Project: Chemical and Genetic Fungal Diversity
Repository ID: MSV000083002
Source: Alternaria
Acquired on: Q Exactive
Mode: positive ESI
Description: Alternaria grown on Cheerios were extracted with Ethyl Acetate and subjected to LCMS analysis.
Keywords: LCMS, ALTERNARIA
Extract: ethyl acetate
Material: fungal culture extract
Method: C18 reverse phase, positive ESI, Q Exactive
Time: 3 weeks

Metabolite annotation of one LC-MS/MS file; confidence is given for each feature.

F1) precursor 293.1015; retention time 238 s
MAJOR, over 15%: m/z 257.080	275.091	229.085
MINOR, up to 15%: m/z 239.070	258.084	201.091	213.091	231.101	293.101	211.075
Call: Altenuene, C15H16O6, [M+H]+, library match (level 2). SMILES COc1cc(O)c2c(c1)C1=CC(O)C(O)CC1(C)OC2=O Isomers are not excluded. (Benzopyrans).
Peak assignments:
201.091 = C13H13O2+
211.075 = C14H11O2+
213.091 = C14H13O2+
229.085 = C14H13O3+
231.101 = C14H15O3+
239.070 = C15H11O3+
257.080 = C15H13O4+
275.091 = C15H15O5+
293.101 = C15H17O6+ (precursor)

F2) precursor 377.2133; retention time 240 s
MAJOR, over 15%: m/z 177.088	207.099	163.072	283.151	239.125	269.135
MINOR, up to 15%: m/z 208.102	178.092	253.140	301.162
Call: [M+H]+ of C14H28N6O6; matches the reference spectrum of COCN(CO)c1nc(N(COC)COC)nc(N(COC)COC)n1. A positional isomer or stereoisomer could give the same spectrum.
Peak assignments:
163.072 = C6H7N6+
177.088 = C7H9N6+
207.099 = C8H11N6O+
283.151 = C11H19N6O3+
301.162 = C11H21N6O4+

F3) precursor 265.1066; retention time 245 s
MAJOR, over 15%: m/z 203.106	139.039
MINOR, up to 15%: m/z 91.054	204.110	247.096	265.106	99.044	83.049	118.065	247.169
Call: The ion is C14H17O5+. Confidence 1.00.
Peak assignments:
83.049 = C5H7O+
91.054 = C7H7+
99.044 = C5H7O2+
139.039 = C7H7O3+
203.106 = C13H15O2+
247.096 = C14H15O4+
265.106 = C14H17O5+ (precursor)
